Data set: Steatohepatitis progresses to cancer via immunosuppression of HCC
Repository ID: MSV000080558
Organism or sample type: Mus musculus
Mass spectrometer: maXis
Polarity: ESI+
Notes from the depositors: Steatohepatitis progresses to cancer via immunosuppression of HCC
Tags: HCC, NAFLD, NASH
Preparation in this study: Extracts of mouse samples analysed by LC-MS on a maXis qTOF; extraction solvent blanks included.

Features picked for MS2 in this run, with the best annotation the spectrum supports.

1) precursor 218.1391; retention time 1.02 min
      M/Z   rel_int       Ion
  218.139      1000 C10H20NO4+ (precursor)
  202.043        14
  201.127        28
  200.111        14
  196.094        18
  191.097        15
  175.119        18
  173.129        13
  159.064       118
  144.100        14
  129.101        28
   86.098        23 C5H12N+
   85.028       287 C4H5O2+
   84.082        12 C5H10N+
What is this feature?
Composition C10H20NO4+; not identified further. (p = 1.00)

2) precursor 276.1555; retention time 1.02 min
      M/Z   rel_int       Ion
  276.153       495 C11H22N3O5+ (precursor)
  258.145       375 C11H20N3O4+ (loss of H2O)
  219.133       135 C9H19N2O4+ (loss of C2H3NO)
  177.085       102
  171.113       307 C8H15N2O2+
  161.076       114
  159.077      1000 C6H11N2O3+
  157.098       138 C7H13N2O2+
  143.120       190 C7H15N2O+
  131.081       396 C5H11N2O2+
  129.103       134 C6H13N2O+
  118.084       199
  113.071       217 C5H9N2O+
   86.095       295
Annotation?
Likely formula C11H21N3O5 ([M+H]+, ion C11H22N3O5+). (p = 0.71).
Structure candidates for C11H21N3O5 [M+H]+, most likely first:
Gly-Ile-Ser, CCC(C)C(NC(=O)CN)C(=O)NC(CO)C(=O)O: 0.04
Ser-Ala-Val, CC(NC(=O)C(N)CO)C(=O)NC(C(=O)O)C(C)C: 0.03
Thr-Gly-Val, CC(C)C(NC(=O)CNC(=O)C(N)C(C)O)C(=O)O: 0.03
other: 0.90

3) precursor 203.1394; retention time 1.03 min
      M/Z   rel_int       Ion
  203.138      1000 C9H19N2O3+ (precursor)
  187.108        78 C8H15N2O3+ (loss of CH4)
  185.094        36
  147.112        31
   87.101       108
   86.096       992 C5H12N+
   84.080        47 C5H10N+
Identity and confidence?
Likely formula C9H18N2O3 ([M+H]+, ion C9H19N2O3+). (p = 0.92)

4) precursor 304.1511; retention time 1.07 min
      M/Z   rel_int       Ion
  304.149       219 C12H22N3O6+ (precursor)
  201.124       265 C9H17N2O3+
  189.088       205 C7H13N2O4+
  187.072       454 C7H11N2O4+
  175.108       145 C7H15N2O3+
  174.074       125
  173.127       347 C8H17N2O2+
  159.078       288 C6H11N2O3+
  143.119       246 C7H15N2O+
  133.061       458 C4H9N2O3+
  118.086       172 C5H12NO2+
  117.073       124
  116.071      1000 C5H10NO2+
   86.096       134 C5H12N+
Which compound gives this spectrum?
Likely formula C12H21N3O6 ([M+H]+, ion C12H22N3O6+). (p = 0.98)

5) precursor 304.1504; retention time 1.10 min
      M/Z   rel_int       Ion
  304.146       350
  201.124       372 C9H17N2O3+
  189.087       335 C7H13N2O4+
  187.071      1000 C7H11N2O4+
  186.087       178 C7H12N3O3+
  175.106       195
  174.089       239
  173.128       398 C8H17N2O2+
  159.077       635 C6H11N2O3+
  143.119       277 C7H15N2O+
  141.067       197 C6H9N2O2+
  133.061       381 C4H9N2O3+
  118.087       259 C5H12NO2+
  116.072       905 C5H10NO2+
Identity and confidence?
Likely formula C12H21N3O6 ([M+H]+, ion C12H22N3O6+). (p = 0.98)

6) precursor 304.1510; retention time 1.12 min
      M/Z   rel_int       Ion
  304.150       290 C12H22N3O6+ (precursor)
  229.120       145 C10H17N2O4+ (loss of C2H5NO2)
  201.126       248 C9H17N2O3+
  189.089       226 C7H13N2O4+
  187.072      1000 C7H11N2O4+
  175.108       174 C7H15N2O3+
  174.088       227 C6H12N3O3+
  173.131       452 C8H17N2O2+
  159.077       570 C6H11N2O3+
  141.067       234 C6H9N2O2+
  133.059       288 C4H9N2O3+
  118.086       152 C5H12NO2+
  116.071       915 C5H10NO2+
  102.056       239 C4H8NO2+
Identity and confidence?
Likely formula C12H21N3O6 ([M+H]+, ion C12H22N3O6+). (p = 0.98)

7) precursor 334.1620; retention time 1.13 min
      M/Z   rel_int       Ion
  334.160       521 C13H24N3O7+ (precursor)
  315.169       184
  229.118      1000 C10H17N2O4+
  228.136       305
  219.083       175
  217.084       458 C8H13N2O5+
  216.099       265 C8H14N3O4+
  205.118       196 C8H17N2O4+
  201.124       925 C9H17N2O3+
  200.142       244
  189.087       339 C7H13N2O4+
  150.058       210
  120.068       170
   86.096       292 C5H12N+
Which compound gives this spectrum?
Likely formula C13H23N3O7 ([M+H]+, ion C13H24N3O7+). (p = 0.92)

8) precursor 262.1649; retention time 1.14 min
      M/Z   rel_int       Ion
  262.165      1000 C12H24NO5+ (precursor)
  246.138        11
  215.142        19
  185.083        11 C9H13O4+ (loss of C3H11NO)
  175.111        11
  148.061       100 C5H10NO4+
  146.053         9
  145.050        87 C6H9O4+
  136.077         9
  130.050        32 C5H8NO3+
  102.056        10
   87.098         9
   86.097       281 C5H12N+
   85.028       212 C4H5O2+
Identity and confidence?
Level 3: CAR 5:0;O | C12H23NO5 | [M+H]+. Only the carbons, unsaturation and extra oxygens of the chain are known.

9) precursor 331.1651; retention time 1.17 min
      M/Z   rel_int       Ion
  329.182       142
  329.153        52
  231.124        37
  229.119        49 C10H17N2O4+
  216.099        74
  201.124       134 C9H17N2O3+
  200.140        37
  189.089        49 C7H13N2O4+
  187.105        36
  167.090       107
  166.087      1000 C9H12NO2+
  130.049        44 C5H8NO3+
  120.081       655 C8H10N+
   86.096        47 C5H12N+
Best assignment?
Composition C18H23N2O4+; not identified further. Likely class: Carboxylic acids and derivatives. (p = 1.00)

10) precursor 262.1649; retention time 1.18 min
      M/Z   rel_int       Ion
  262.164      1000 C12H24NO5+ (precursor)
  246.135        10 C11H20NO5+ (loss of CH4)
  204.122        13 C9H18NO4+ (loss of C3H6O)
  185.081        23 C9H13O4+ (loss of C3H11NO)
  148.061        99 C5H10NO4+
  146.055        12
  145.105        10
  145.051       105 C6H9O4+
  144.103        20 C7H14NO2+
  130.049        15 C5H8NO3+
   86.096       178 C5H12N+
   85.028       208 C4H5O2+
   84.078         8
   84.046         8
Annotation?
acylcarnitine; CAR 5:0;O; C12H23NO5; [M+H]+.

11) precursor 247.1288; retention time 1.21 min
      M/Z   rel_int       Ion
  247.128      1000 C10H19N2O5+ (precursor)
  230.103        93 C10H16NO5+ (loss of NH3)
  229.155        49
  229.121        69
  201.122        83 C9H17N2O3+ (loss of CH2O2)
  187.114        39
  184.096       119 C9H14NO3+ (loss of CH5NO2)
  157.096        45 C7H13N2O2+ (loss of C3H6O3)
  147.115        57 C6H15N2O2+
  130.052        63 C5H8NO3+
  129.103        39 C6H13N2O+
  118.087       451 C5H12NO2+
   84.081       111 C5H10N+
   84.044        60 C4H6NO+
What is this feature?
Likely formula C10H18N2O5 ([M+H]+, ion C10H19N2O5+). Likely class: Carboxylic acids and derivatives. (p = 0.99).
Structure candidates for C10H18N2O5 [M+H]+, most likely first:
gamma-glutamylvaline, CC(C)C(NC(=O)CCC(N)C(=O)O)C(=O)O: 0.19
2-amino-5-[[(1S)-1-carboxybutyl]amino]-5-oxopentanoic acid, CCCC(NC(=O)CCC(N)C(=O)O)C(=O)O: 0.06
other: 0.75

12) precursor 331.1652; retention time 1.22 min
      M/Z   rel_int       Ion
  201.124        40 C9H17N2O3+
  167.089       107
  166.087      1000 C9H12NO2+
  149.061        35
  121.085        47
  120.081       606 C8H10N+
What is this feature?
Composition C18H23N2O4+; not identified further. Likely class: Carboxylic acids and derivatives. (p = 1.00)

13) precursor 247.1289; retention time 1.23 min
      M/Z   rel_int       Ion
  247.129      1000 C10H19N2O5+ (precursor)
  230.105        87
  229.152        54
  229.116        54
  184.098       145 C9H14NO3+ (loss of CH5NO2)
  157.100        42
  156.103        51 C8H14NO2+ (loss of C2H5NO3)
  147.115        45 C6H15N2O2+
  147.075        47 C5H11N2O3+
  130.050       163 C5H8NO3+
  119.091        35
  118.086       328 C5H12NO2+
   84.081       157 C5H10N+
   84.045       132 C4H6NO+
Best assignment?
Likely formula C10H18N2O5 ([M+H]+, ion C10H19N2O5+). Likely class: Carboxylic acids and derivatives. (p = 0.98).
Structure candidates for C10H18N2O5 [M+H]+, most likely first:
gamma-glutamylvaline, CC(C)C(NC(=O)CCC(N)C(=O)O)C(=O)O: 0.25
2-amino-5-[[(1S)-1-carboxybutyl]amino]-5-oxopentanoic acid, CCCC(NC(=O)CCC(N)C(=O)O)C(=O)O: 0.08
other: 0.67

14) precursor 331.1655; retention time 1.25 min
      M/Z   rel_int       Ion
  167.090       109
  166.086      1000 C9H12NO2+
  121.084        41
  120.081       498 C8H10N+
Which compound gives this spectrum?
Composition C18H23N2O4+; not identified further. Likely class: Carboxylic acids and derivatives. (p = 1.00)

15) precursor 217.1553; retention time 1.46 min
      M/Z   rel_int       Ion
  217.155      1000 C10H21N2O3+ (precursor)
  208.094         7
  204.138        10
  201.123        24 C9H17N2O3+ (loss of CH4)
  199.117        13
  173.128        60 C8H17N2O2+ (loss of C2H4O)
  171.149        62 C9H19N2O+ (loss of CH2O2)
  147.115        12 C6H15N2O2+ (loss of C4H6O)
  132.102        40 C6H14NO2+ (loss of C4H7NO)
  130.089         7
  129.101        17 C6H13N2O+ (loss of C4H8O2)
  118.087        86 C5H12NO2+ (loss of C5H9NO)
   86.095        13 C5H12N+
   84.079        12
Best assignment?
Likely formula C10H20N2O3 ([M+H]+, ion C10H21N2O3+). (p = 0.95)

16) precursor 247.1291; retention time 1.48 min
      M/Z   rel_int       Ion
  247.130      1000 C10H19N2O5+ (precursor)
  229.120       135 C10H17N2O4+ (loss of H2O)
  212.092       111 C10H14NO4+ (loss of H2O + NH3)
  201.123       222 C9H17N2O3+ (loss of CH2O2)
  175.108       265 C7H15N2O3+ (loss of C3H4O2)
  147.113       213 C6H15N2O2+
  141.103        99 C7H13N2O+
  132.100       146 C6H14NO2+
  130.049       117 C5H8NO3+
  129.105       176
  118.086       376 C5H12NO2+
   86.095       188
   84.082       127 C5H10N+
   84.044       198 C4H6NO+
Identity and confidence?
Composition C10H19N2O5+; not identified further. Likely class: Carboxylic acids and derivatives. (p = 0.96).
Structure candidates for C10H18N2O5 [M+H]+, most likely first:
gamma-glutamylvaline, CC(C)C(NC(=O)CCC(N)C(=O)O)C(=O)O: 0.18
2-amino-5-[[(1S)-1-carboxybutyl]amino]-5-oxopentanoic acid, CCCC(NC(=O)CCC(N)C(=O)O)C(=O)O: 0.07
other: 0.75

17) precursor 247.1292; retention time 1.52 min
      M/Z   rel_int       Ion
  247.131      1000 C10H19N2O5+ (precursor)
  229.118       334 C10H17N2O4+ (loss of H2O)
  229.070       169
  201.125       827 C9H17N2O3+ (loss of CH2O2)
  187.105       286
  175.107       749 C7H15N2O3+ (loss of C3H4O2)
  147.111       357 C6H15N2O2+
  132.102       279 C6H14NO2+
  130.087       208 C6H12NO2+
  129.102       384 C6H13N2O+
  129.066       327 C5H9N2O2+
  118.086       598 C5H12NO2+
   86.097       364 C5H12N+
   84.044       301 C4H6NO+
Best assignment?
Composition C10H19N2O5+; not identified further. Likely class: Carboxylic acids and derivatives. (p = 0.99)

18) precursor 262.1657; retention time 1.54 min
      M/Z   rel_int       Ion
  262.166      1000 C12H24NO5+ (precursor)
  243.157        42
  232.123        73
  209.093        33
  169.064        46
  158.094        30
  147.113        74
  145.049        43 C6H9O4+
  131.094        49
  130.087        68 C6H12NO2+
  129.104        42
  104.056        47
   85.029       104 C4H5O2+
   84.081        30 C5H10N+
What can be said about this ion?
Lipid: CAR 5:0;O (C12H23NO5, [M+H]+). Only the carbons, unsaturation and extra oxygens of the chain are known.

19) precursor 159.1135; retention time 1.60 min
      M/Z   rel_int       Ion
  159.113       386 C7H15N2O2+ (precursor)
  148.114        35
  147.114       506
  144.124        51
  143.119       251
  141.099        37
  136.114        34
  131.092        59
  130.087       512 C6H12NO2+ (loss of CH3N)
  129.103       381 C6H13N2O+ (loss of CH2O)
   87.094        33
   86.096      1000 C5H12N+ (loss of C2H3NO2)
   84.082       588 C5H10N+ (loss of C2H5NO2)
   75.055        38
Identity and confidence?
Likely formula C7H14N2O2 ([M+H]+, ion C7H15N2O2+). (p = 0.86).
Structure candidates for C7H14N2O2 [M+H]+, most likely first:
NCCCCCNC(=O)C=O (in silico): 0.16
CC(=O)C(=O)NCCCCN (in silico): 0.04
other: 0.80

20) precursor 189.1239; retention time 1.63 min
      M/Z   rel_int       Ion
  189.124       873 C8H17N2O3+ (precursor)
  171.113       118 C8H15N2O2+ (loss of H2O)
  166.083        41
  147.115        74 C6H15N2O2+ (loss of C2H2O)
  144.122        81
  143.118      1000 C7H15N2O+ (loss of CH2O2)
  142.106        39
  141.103        38
  132.102       659 C6H14NO2+ (loss of C2H3NO)
  130.087        97 C6H12NO2+ (loss of C2H5NO)
  110.024        42
   86.096       504 C5H12N+
   84.080       118 C5H10N+
   75.054        69 C2H7N2O+
Best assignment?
Likely formula C8H16N2O3 ([M+H]+, ion C8H17N2O3+). (p = 0.97).
Structure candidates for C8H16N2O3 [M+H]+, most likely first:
Gly-Ile, CCC(C)C(NC(=O)CN)C(=O)O: 0.17
other: 0.83

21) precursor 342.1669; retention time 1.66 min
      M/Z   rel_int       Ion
  342.166      1000 C15H24N3O6+ (precursor)
  324.119        68
  245.114        66 C10H17N2O5+ (loss of C5H7NO)
  229.110        29
  228.105       114
  227.102       948 C10H15N2O4+
  200.113        34
  199.109       402 C9H15N2O3+
  196.061        75 C9H10NO4+
  136.077        46 C8H10NO+
  116.071       294 C5H10NO2+
What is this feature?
Likely formula C15H23N3O6 ([M+H]+, ion C15H24N3O6+). (p = 0.92).
Structure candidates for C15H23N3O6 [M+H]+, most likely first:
Pro-Glu-Pro, O=C(O)CCC(NC(=O)C1CCCN1)C(=O)N1CCCC1C(=O)O: 0.24
other: 0.76

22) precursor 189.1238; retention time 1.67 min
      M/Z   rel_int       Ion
  189.124       805 C8H17N2O3+ (precursor)
  171.113        82 C8H15N2O2+ (loss of H2O)
  144.118        31
  143.118      1000 C7H15N2O+ (loss of CH2O2)
  133.105        42
  132.102       657 C6H14NO2+ (loss of C2H3NO)
  130.087        30
   86.096       436 C5H12N+
   84.082        49 C5H10N+
   84.048        32
   75.053        66
Annotation?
Likely formula C8H16N2O3 ([M+H]+, ion C8H17N2O3+). (p = 0.99).
Structure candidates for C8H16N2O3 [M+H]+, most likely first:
Gly-Ile, CCC(C)C(NC(=O)CN)C(=O)O: 0.17
other: 0.83

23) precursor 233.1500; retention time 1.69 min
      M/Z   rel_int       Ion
  233.150      1000 C10H21N2O4+ (precursor)
  223.129        30
  215.140        79 C10H19N2O3+ (loss of H2O)
  214.118        32
  201.124        31 C9H17N2O3+ (loss of CH4O)
  187.144       139 C9H19N2O2+ (loss of CH2O2)
  173.130        55 C8H17N2O2+ (loss of C2H4O2)
  147.113        25 C6H15N2O2+ (loss of C4H6O2)
  132.103       223 C6H14NO2+
  130.085        48 C6H12NO2+
  110.071        31
   86.097       135 C5H12N+
   84.081        87 C5H10N+
   84.043        23
What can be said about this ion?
Likely formula C10H20N2O4 ([M+H]+, ion C10H21N2O4+). Likely class: Carboxylic acids and derivatives. (p = 0.94).
Structure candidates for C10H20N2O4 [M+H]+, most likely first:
Threonylleucine, CC(C)CC(NC(=O)C(N)C(C)O)C(=O)O: 0.06
Thr-Ile, CCC(C)C(NC(=O)C(N)C(C)O)C(=O)O: 0.04
other: 0.90

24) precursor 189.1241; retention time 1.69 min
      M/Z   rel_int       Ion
  189.124      1000 C8H17N2O3+ (precursor)
  175.120        69
  171.112        87 C8H15N2O2+ (loss of H2O)
  158.096        47
  156.106        54
  147.112        54 C6H15N2O2+ (loss of C2H2O)
  144.120        48
  143.117       879 C7H15N2O+ (loss of CH2O2)
  133.106        42
  132.102       731 C6H14NO2+ (loss of C2H3NO)
  130.084        40
  129.102        78 C6H13N2O+ (loss of C2H4O2)
   86.095       360
   84.080        62 C5H10N+
What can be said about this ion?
Likely formula C8H16N2O3 ([M+H]+, ion C8H17N2O3+). Likely class: Carboxylic acids and derivatives. (p = 0.97).
Structure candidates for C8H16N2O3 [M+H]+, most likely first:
Gly-Ile, CCC(C)C(NC(=O)CN)C(=O)O: 0.17
other: 0.83

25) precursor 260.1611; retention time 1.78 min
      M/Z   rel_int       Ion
  260.163       472 C11H22N3O4+ (precursor)
  243.134       703 C11H19N2O4+ (loss of NH3)
  215.138       154 C10H19N2O3+ (loss of CH3NO)
  197.129       243 C10H17N2O2+ (loss of CH5NO2)
  187.144       223 C9H19N2O2+ (loss of C2H3NO2)
  171.112       978 C8H15N2O2+ (loss of C3H7NO2)
  147.112       483 C6H15N2O2+
  143.119      1000 C7H15N2O+
  136.076       134 C8H10NO+
  132.103       248 C6H14NO2+
  130.088       251 C6H12NO2+
   86.096       676 C5H12N+
   84.080       280 C5H10N+
   84.044       158 C4H6NO+
What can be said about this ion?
Likely formula C11H21N3O4 ([M+H]+, ion C11H22N3O4+). (p = 0.84)

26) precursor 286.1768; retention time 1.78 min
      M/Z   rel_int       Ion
  286.177      1000 C13H24N3O4+ (precursor)
  216.144       118
  215.140       729 C10H19N2O3+ (loss of C3H5NO)
  187.146       223 C9H19N2O2+ (loss of C4H5NO2)
  183.146        74
  175.120        87
  169.097       286 C8H13N2O2+
  157.134        75 C8H17N2O+
  156.073        73
  141.100       151
  129.102        70 C6H13N2O+
  116.071       203 C5H10NO2+
  110.070        73
   86.097       149 C5H12N+
What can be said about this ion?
Likely formula C13H23N3O4 ([M+H]+, ion C13H24N3O4+). (p = 0.92)

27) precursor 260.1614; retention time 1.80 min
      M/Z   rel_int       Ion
  260.161       481 C11H22N3O4+ (precursor)
  243.135       590 C11H19N2O4+ (loss of NH3)
  205.100       112
  197.128       204 C10H17N2O2+ (loss of CH5NO2)
  171.113       802 C8H15N2O2+ (loss of C3H7NO2)
  147.113       347 C6H15N2O2+
  143.119       972 C7H15N2O+
  132.102       254 C6H14NO2+
  130.086       152 C6H12NO2+
  129.103       235 C6H13N2O+
  120.081       149 C8H10N+
   86.096      1000 C5H12N+
   84.081       261 C5H10N+
   84.045       300 C4H6NO+
Best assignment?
Likely formula C11H21N3O4 ([M+H]+, ion C11H22N3O4+). (p = 0.85)

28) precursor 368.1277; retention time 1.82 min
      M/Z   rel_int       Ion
  368.129       264 C16H22N3O5S+ (precursor)
  366.177        86
  325.140       193
  324.138      1000 C15H22N3O3S+ (loss of CO2)
  307.113       389 C15H19N2O3S+ (loss of CH3NO2)
  216.084        82 C13H14NS+
  189.070       198
  175.087       112 C10H11N2O+
  174.057       125 C7H12NO2S+
  160.043       258 C6H10NO2S+
  151.087       136 C8H11N2O+
  147.091        95 C9H11N2+
  128.054       151 C6H10NS+
  106.065       158  C7H8N+
Best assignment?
Likely formula C16H21N3O5S ([M+H]+, ion C16H22N3O5S+). Likely class: Carboxylic acids and derivatives. (p = 0.97).
Structure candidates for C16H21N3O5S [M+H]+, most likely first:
CC1(C)SC(C(NC(=O)C(N)c2ccccc2)C(=O)O)NC1C(=O)O: 0.51
other: 0.49

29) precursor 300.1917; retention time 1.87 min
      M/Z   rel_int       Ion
  300.194       792 C14H26N3O4+ (precursor)
  272.169       123
  211.145       113 C11H19N2O2+ (loss of C3H7NO2)
  203.143        72
  188.109       105
  187.145        77 C9H19N2O2+
  187.107      1000 C8H15N2O3+
  183.149       117 C10H19N2O+
  129.105        70
  120.081        88 C8H10N+
  116.071       169 C5H10NO2+
  110.070        86 C5H8N3+
   86.096       369 C5H12N+
   84.045       125 C4H6NO+
Annotation?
Likely formula C14H25N3O4 ([M+H]+, ion C14H26N3O4+). (p = 0.94).
Structure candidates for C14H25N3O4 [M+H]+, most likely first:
Ile-Pro-Ala, CCC(C)C(N)C(=O)N1CCCC1C(=O)NC(C)C(=O)O: 0.14
Leu-Pro-Ala, CC(C)CC(N)C(=O)N1CCCC1C(=O)NC(C)C(=O)O: 0.10
other: 0.76

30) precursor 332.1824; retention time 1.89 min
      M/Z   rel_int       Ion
  332.182       596 C14H26N3O6+ (precursor)
  330.203       187
  243.135       630 C11H19N2O4+ (loss of C3H7NO2)
  217.116       198 C9H17N2O4+
  215.139       290 C10H19N2O3+
  214.163       138
  214.119       207 C9H16N3O3+
  213.160       562 C11H21N2O2+
  203.140       191 C9H19N2O3+
  201.087       244 C8H13N2O4+
  186.124       177 C8H16N3O2+
  185.166       402 C10H21N2O+
  116.071       312 C5H10NO2+
   86.096      1000 C5H12N+
What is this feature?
Likely formula C14H25N3O6 ([M+H]+, ion C14H26N3O6+). (p = 0.93)

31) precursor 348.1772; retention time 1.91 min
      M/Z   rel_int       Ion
  348.178       440 C14H26N3O7+ (precursor)
  346.197       196
  330.168       154 C14H24N3O6+ (loss of H2O)
  243.135       162 C11H19N2O4+
  219.135       130 C9H19N2O4+
  217.081      1000 C8H13N2O5+
  197.129       130 C10H17N2O2+
  189.088       571 C7H13N2O4+
  171.078       180 C7H11N2O3+
  144.066       149 C6H10NO3+
  132.102       362 C6H14NO2+
  126.054       141 C6H8NO2+
  118.085       201 C5H12NO2+
   86.096       271 C5H12N+
What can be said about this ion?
Likely formula C14H25N3O7 ([M+H]+, ion C14H26N3O7+). (p = 0.96)

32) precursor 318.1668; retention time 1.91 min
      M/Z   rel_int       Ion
  318.166       255 C13H24N3O6+ (precursor)
  300.156       272 C13H22N3O5+ (loss of H2O)
  299.174       372
  203.103       217 C8H15N2O4+
  201.123       425 C9H17N2O3+
  189.125       154 C8H17N2O3+
  187.073       905 C7H11N2O4+
  173.129       480 C8H17N2O2+
  159.077      1000 C6H11N2O3+
  143.119       224 C7H15N2O+
  141.067       382 C6H9N2O2+
  132.101       484 C6H14NO2+
  116.070       465 C5H10NO2+
   86.096       444 C5H12N+
Which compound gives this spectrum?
Likely formula C13H23N3O6 ([M+H]+, ion C13H24N3O6+). (p = 0.92)

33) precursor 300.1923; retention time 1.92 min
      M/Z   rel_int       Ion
  300.192       742 C14H26N3O4+ (precursor)
  272.165        33
  213.160        33
  211.144       111 C11H19N2O2+ (loss of C3H7NO2)
  188.113       112
  187.108      1000 C8H15N2O3+
  183.150        66 C10H19N2O+
  137.062        38
  136.063       230
  116.070       103 C5H10NO2+
   86.096       216 C5H12N+
Identity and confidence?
Likely formula C14H25N3O4 ([M+H]+, ion C14H26N3O4+). (p = 0.94)
